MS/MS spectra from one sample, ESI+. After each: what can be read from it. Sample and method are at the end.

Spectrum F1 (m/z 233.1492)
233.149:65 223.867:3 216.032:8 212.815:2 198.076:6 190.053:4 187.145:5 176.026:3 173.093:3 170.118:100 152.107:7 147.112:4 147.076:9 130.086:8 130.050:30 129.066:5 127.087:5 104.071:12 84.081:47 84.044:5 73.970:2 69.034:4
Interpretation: Ion C10H21N2O4+, likely [M+H]+ of C10H20N2O4; structure open. Class: Carboxylic acids and derivatives. (p = 0.96). Retention time: 3.0 min.

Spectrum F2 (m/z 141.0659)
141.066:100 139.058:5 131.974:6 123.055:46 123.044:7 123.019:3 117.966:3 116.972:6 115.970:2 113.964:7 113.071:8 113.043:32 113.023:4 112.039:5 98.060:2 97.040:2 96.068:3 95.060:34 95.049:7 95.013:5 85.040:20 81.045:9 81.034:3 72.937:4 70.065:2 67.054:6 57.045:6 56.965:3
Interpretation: Ion C6H9N2O2+, likely [M+H]+ of C6H8N2O2; structure open. (p = 0.92). Retention time: 3.0 min.

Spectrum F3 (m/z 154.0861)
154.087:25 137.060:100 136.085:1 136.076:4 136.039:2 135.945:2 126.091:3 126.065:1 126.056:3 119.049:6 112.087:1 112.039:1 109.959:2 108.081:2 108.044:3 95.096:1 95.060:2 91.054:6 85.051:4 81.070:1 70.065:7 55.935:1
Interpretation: Composition C8H12NO2+; not identified further. (p = 1.00). Retention time: 3.1 min.

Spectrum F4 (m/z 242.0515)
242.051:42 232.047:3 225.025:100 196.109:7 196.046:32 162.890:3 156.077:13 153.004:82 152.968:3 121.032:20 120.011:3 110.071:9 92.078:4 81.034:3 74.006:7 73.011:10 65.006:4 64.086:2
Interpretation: Ion C7H16NO4S2+, likely [M+H]+ of C7H15NO4S2; structure open. (p = 0.99). Retention time: 3.1 min.
Chance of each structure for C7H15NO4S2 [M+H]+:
2-amino-3-(3-methylsulfonylpropylsulfanyl)propanoic acid, CS(=O)(=O)CCCSCC(N)C(=O)O (in silico), p=0.13
none of these, p=0.87

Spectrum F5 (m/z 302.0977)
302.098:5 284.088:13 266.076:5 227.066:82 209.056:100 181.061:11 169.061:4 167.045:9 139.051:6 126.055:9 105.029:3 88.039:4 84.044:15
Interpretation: Composition C11H16N3O7+; not identified further. (p = 0.99). Retention time: 3.1 min.

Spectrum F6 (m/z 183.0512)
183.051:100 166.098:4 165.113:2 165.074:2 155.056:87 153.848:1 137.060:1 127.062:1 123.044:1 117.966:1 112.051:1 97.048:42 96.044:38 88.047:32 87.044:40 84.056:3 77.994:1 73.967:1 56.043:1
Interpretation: Ion C6H7N4O3+, likely [M+H]+ of C6H6N4O3; structure open. (p = 0.96). Retention time: 3.3 min.
Chance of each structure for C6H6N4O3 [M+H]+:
3-methyluric acid, Cn1c(=O)[nH]c(=O)c2[nH]c(=O)[nH]c21, p=0.06
1-methyluric acid, Cn1c(=O)[nH]c2[nH]c(=O)[nH]c2c1=O, p=0.06
7-hydroxy-4a,5-dihydro-1H-pteridine-2,4-dione, O=C1NC(=O)C2NC=C(O)N=C2N1, p=0.03
9-Methyluric acid, Cn1c(=O)[nH]c2c(=O)[nH]c(=O)[nH]c21, p=0.03
none of these, p=0.82

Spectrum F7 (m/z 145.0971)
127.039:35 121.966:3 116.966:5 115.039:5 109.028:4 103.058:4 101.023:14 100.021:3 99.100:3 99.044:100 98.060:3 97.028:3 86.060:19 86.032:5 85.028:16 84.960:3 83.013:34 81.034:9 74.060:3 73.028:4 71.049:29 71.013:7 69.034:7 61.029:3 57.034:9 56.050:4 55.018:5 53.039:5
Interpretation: Composition C6H13N2O2+; not identified further. (p = 1.00). Retention time: 3.4 min.

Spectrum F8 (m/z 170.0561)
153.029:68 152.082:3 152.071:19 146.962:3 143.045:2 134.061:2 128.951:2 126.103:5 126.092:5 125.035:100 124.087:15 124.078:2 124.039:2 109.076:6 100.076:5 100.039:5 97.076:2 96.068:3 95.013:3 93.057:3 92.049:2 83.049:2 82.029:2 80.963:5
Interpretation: Ion C6H8N3O3+, likely [M+H]+ of C6H7N3O3; structure open. Class: Diazines. (p = 0.98). Retention time: 3.4 min.

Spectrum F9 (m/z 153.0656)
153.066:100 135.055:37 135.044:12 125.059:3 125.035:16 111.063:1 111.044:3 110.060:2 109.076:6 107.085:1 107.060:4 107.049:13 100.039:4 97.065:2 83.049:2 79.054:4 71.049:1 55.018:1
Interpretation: Ion C7H9N2O2+, likely [M+H]+ of C7H8N2O2; structure open. (p = 0.84). Retention time: 3.5 min.

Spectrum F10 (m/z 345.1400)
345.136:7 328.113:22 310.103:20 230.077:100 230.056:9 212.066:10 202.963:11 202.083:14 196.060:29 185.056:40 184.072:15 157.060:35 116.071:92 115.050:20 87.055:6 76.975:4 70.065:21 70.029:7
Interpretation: Composition C13H21N4O7+; not identified further. (p = 1.00). Retention time: 3.5 min.

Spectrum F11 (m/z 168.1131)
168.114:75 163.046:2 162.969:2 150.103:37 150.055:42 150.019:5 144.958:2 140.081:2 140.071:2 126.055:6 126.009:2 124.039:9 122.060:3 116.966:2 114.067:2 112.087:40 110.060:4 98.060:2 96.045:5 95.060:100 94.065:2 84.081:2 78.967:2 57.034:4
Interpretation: Level 2: C8H13N3O | [M+H]+ | CCC(=O)NCCc1c[nH]cn1. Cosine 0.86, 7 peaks. Retention time: 3.6 min.

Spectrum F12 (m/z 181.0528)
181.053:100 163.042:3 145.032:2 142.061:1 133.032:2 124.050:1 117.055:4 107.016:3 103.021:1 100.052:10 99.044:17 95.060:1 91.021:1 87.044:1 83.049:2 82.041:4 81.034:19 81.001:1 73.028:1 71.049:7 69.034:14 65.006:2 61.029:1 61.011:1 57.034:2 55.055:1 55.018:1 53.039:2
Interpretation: Composition C6H13O4S+; not identified further. (p = 0.94). Retention time: 3.6 min.

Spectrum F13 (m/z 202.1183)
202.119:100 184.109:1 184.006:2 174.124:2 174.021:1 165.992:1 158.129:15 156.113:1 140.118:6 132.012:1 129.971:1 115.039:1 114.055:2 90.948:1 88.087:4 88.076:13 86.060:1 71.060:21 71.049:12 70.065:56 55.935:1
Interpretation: [M+H]+ of C8H15N3O3. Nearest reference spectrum 2-Oxo-5-(3,3-dimethylguanidine-1-yl)pentanoic acid, CN(C)C(=N)NCCCC(=O)C(=O)O; the fit is partial, so an isomer is as likely. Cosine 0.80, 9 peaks. Retention time: 3.6 min.

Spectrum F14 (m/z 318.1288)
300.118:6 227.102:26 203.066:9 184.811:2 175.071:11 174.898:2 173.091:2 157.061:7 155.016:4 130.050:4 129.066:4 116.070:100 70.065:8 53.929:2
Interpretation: Ion C12H20N3O7+, likely [M+H]+ of C12H19N3O7; structure open. (p = 0.98). Retention time: 3.7 min.

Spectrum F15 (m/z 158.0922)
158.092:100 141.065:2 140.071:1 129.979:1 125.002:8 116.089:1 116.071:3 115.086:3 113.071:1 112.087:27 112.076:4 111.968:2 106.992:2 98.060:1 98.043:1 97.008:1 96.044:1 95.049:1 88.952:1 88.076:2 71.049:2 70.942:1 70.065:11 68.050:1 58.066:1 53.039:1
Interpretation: Ion C6H12N3O2+, likely [M+H]+ of C6H11N3O2; structure open. (p = 0.92). Retention time: 3.7 min.
Chance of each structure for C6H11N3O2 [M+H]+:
NC1=NCCCC(C(=O)O)N1, p=0.24
none of these, p=0.76

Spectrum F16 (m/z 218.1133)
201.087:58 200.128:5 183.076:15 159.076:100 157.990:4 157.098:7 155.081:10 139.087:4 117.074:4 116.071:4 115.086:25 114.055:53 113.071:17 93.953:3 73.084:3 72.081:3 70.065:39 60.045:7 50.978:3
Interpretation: Acetylcitrulline, C8H15N3O4, [M+H]+, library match (level 2). SMILES CC(=O)NC(CCCNC(N)=O)C(=O)O. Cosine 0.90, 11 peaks. Retention time: 3.8 min.

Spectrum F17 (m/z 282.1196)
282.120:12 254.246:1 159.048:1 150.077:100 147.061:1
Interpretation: Composition C11H16N5O4+; not identified further. (p = 0.92). Retention time: 3.8 min.

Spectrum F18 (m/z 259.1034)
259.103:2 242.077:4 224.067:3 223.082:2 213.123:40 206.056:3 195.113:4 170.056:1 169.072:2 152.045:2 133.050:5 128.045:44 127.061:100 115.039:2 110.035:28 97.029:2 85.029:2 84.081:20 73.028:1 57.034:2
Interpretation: C9H14N4O5, seen as [M+H]+. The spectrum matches Acadesine, N=C(O)c1ncn(C2OC(CO)C(O)C2O)c1N (MSI level 2). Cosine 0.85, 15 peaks. Retention time: 3.9 min.

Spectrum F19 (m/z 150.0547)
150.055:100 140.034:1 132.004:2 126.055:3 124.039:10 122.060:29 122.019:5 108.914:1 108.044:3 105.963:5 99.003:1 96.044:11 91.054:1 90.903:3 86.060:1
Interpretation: Composition C8H8NO2+; not identified further. (p = 1.00). Retention time: 3.9 min.

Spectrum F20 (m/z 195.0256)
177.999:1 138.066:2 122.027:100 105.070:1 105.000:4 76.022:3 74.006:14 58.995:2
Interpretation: Ion C5H11N2O2S2+, likely [M+H]+ of C5H10N2O2S2; structure open. (p = 0.99). Retention time: 3.9 min.
Chance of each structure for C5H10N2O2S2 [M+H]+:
2-amino-3-(methylcarbamothioylsulfanyl)propanoic acid, CNC(=S)SCC(N)C(=O)O, p=0.36
CNC(=S)NC(CS)C(=O)O (in silico), p=0.06
none of these, p=0.58

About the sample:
Organism: Homo sapiens
Material: urine
Method: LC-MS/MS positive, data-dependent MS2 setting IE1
Treatment: nonsmokers
Dataset: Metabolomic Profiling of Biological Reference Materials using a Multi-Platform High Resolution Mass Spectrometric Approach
